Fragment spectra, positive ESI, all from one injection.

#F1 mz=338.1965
131.071: 9 C6H11O3+; 159.081: 19 C11H11O+; 159.117: 7 C12H15+; 175.112: 18 C12H15O+; 219.102: 20 C13H15O3+; 221.117: 23 C13H17O3+; 229.123: 9 C15H17O2+; 257.118: 10 C16H17O3+; 257.154: 11 C17H21O2+; 265.107: 44 C14H17O5+; 275.128: 14 C16H19O4+; 285.149: 9 C18H21O3+; 303.123: 24; 303.159: 39 C18H23O4+; 320.152: 7; 321.134: 35; 321.170: 100 C18H25O5+; 338.198: 28 C18H28NO5+ precursor
Annotation?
Composition C18H28NO5+; not identified further. (p = 1.00). It comes off at 5.8 min.

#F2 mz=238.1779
81.070: 4 C6H9+; 89.060: 8; 91.089: 4; 95.049: 4 C6H7O+; 103.076: 24 C5H11O2+; 132.089: 5; 133.101: 4 C10H13+; 147.117: 3 C11H15+; 153.054: 3; 160.120: 5; 165.112: 3; 174.136: 3; 178.132: 6; 192.138: 7; 203.106: 5; 220.139: 10; 221.174: 10; 238.178: 100 C12H25NNaO2+ precursor
Annotation?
Composition C12H25NNaO2+; not identified further. This ion alone may not settle the call. (p = 0.98). It comes off at 6.9 min.

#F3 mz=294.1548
105.018: 4 C3H5O4+; 129.018: 6 C5H5O4+; 133.050: 8 C5H9O4+; 157.050: 100 C7H9O4+; 203.091: 17 C9H15O5+
What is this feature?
[M+NH4]+ of Triethyl citrate (C12H20O7); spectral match. O(CC)C(=O)CC(O)(CC(=O)OCC)C(=O)OCC. It comes off at 7.0 min.

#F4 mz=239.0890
105.034: 16 C7H5O+; 105.070: 5 C8H9+; 107.086: 5 C8H11+; 109.065: 5 C7H9O+; 119.086: 6 C9H11+; 121.101: 4 C9H13+; 123.080: 5 C8H11O+; 133.101: 10; 137.096: 4 C9H13O+; 161.096: 7; 163.076: 18 C10H11O2+; 165.091: 4 C10H13O2+; 175.113: 6; 179.106: 8; 193.122: 7; 203.106: 6; 221.117: 12; 239.089: 100 C10H16NaO5+ precursor
What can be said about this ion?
Composition C10H16NaO5+; not identified further. This ion alone may not settle the call. (p = 0.90). It comes off at 4.8 min.

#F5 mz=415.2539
87.044: 6 C4H7O2+; 89.060: 100 C4H9O2+; 133.086: 60 C6H13O3+; 177.112: 12 C8H17O4+; 380.140: 4
What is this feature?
Formula C18H38O10, ion [M+H]+. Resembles Nonaethylene glycol (OCCOCCOCCOCCOCCOCCOCCOCCOCCO) but not peak for peak; possibly an isomer. It comes off at 3.9 min.

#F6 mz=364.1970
81.070: 4 C6H9+; 83.049: 3; 101.060: 15 C5H9O2+; 105.070: 3; 107.086: 3; 111.044: 34 C6H7O2+; 129.055: 46 C6H9O3+; 147.065: 33 C6H11O4+; 183.102: 9 C10H15O3+; 201.112: 100 C10H17O4+; 257.154: 3; 283.169: 4; 301.144: 10; 329.174: 8; 346.170: 4; 347.150: 16; 347.186: 12
What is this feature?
Likely formula C16H26O8 ([M+NH4]+, ion C16H30NO8+). Likely class: Carboxylic acids and derivatives. (p = 0.98). It comes off at 6.7 min.
Chance of each structure for C16H26O8 [M+NH4]+: 6-[4-(5-carboxypentanoyloxy)butoxy]-6-oxohexanoic acid, O=C(O)CCCCC(=O)OCCCCOC(=O)CCCCC(=O)O: 0.37 | 6-[3-(5-carboxypentanoyloxy)butoxy]-6-oxohexanoic acid, CC(CCOC(=O)CCCCC(=O)O)OC(=O)CCCCC(=O)O: 0.10 | other: 0.53

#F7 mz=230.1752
95.086: 4 C7H11+; 97.065: 5; 99.080: 4; 112.112: 7 C7H14N+; 130.123: 100 C7H16NO+; 149.133: 4; 156.102: 7 C8H14NO2+; 167.143: 4; 174.113: 9 C8H16NO3+; 195.138: 10; 212.238: 5; 213.149: 9; 230.173: 4 C12H24NO3+ precursor
Which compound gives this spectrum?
C12H23NO3, [M+H]+: Icaridin or an isomer (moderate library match). CCC(C)OC(=O)N1CCCCC1CCO. It comes off at 8.5 min.

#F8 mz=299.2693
100.112: 42 C6H14N+; 107.086: 3; 119.085: 3; 123.081: 4 C8H11O+; 156.138: 25 C9H18NO+; 173.165: 100 C9H21N2O+; 226.217: 7 C14H28NO+; 243.244: 8 C14H31N2O+; 281.259: 4 C17H33N2O+; 299.270: 47 C17H35N2O2+ precursor
What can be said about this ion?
Likely formula C17H34N2O2 ([M+H]+, ion C17H35N2O2+). (p = 0.94). It comes off at 8.1 min.

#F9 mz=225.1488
95.086: 24 C7H11+; 107.086: 26 C8H11+; 111.081: 37; 119.086: 35 C9H11+; 123.081: 33 C8H11O+; 123.117: 24 C9H15+; 137.096: 29 C9H13O+; 139.075: 32 C8H11O2+; 147.117: 38 C11H15+; 149.097: 28 C10H13O+; 161.133: 25 C12H17+; 165.091: 38 C10H13O2+; 165.128: 34 C11H17O+; 179.107: 25 C11H15O2+; 179.142: 25 C12H19O+; 189.128: 34 C13H17O+; 207.138: 100 C13H19O2+; 225.149: 90 C13H21O3+ precursor
What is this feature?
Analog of Walleminone (C=C1CC(O)C(O)C(C)C(=O)CC2C1CC2(C)C); mass difference -28.0313, -C2H4. 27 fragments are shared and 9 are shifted. Likely C13H20O3, observed as [M+H]+. Treat the relationship as a lead only. It comes off at 6.0 min.

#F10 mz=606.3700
87.044: 100 C4H7O2+; 89.060: 28 C4H9O2+; 117.054: 4; 131.070: 4 C6H11O3+; 133.086: 17 C6H13O3+; 177.113: 5 C8H17O4+; 219.123: 3
Annotation?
Likely formula C26H52O14 ([M+NH4]+, ion C26H56NO14+). (p = 1.00). It comes off at 5.3 min.
Chance of each structure for C26H52O14 [M+NH4]+: CC(=O)OCCOCCOCCOCCOCCOCCOCCOCCOCCOCCOCCOCCO (in silico): 0.23 | other: 0.77

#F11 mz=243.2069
99.092: 43 C5H11N2+; 100.076: 100 C5H10NO+; 111.026: 5; 117.102: 72 C5H13N2O+; 167.089: 15; 169.170: 9 C10H21N2+; 170.154: 27 C10H20NO+; 187.181: 7 C10H23N2O+; 243.207: 23 C13H27N2O2+ precursor
Annotation?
Likely formula C13H26N2O2 ([M+H]+, ion C13H27N2O2+). (p = 0.99). It comes off at 6.5 min.

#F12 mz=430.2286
87.044: 4 C4H7O2+; 89.060: 4 C4H9O2+; 103.039: 44 C4H7O3+; 103.076: 8 C5H11O2+; 117.055: 100 C5H9O3+; 147.065: 5 C6H11O4+; 161.081: 10 C7H13O4+; 331.118: 8; 331.155: 5; 349.128: 8; 349.165: 4; 359.150: 4; 367.139: 5; 377.123: 9; 377.161: 6; 395.134: 11; 395.173: 5; 413.145: 5
Best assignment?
Likely formula C17H32O11 ([M+NH4]+, ion C17H36NO11+). (p = 0.99). It comes off at 4.5 min.
Chance of each structure for C17H32O11 [M+NH4]+: COC(=O)COCCOCCOCCOCCOCCOCCOCC(=O)O: 0.44 | other: 0.56

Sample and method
Source given for the study: environmental samples
Instrument: Q Exactive
Study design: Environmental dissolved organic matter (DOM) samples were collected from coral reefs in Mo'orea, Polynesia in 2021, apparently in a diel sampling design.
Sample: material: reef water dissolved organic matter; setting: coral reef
Dataset: Moorea2021 Diel PearlJam Recharge
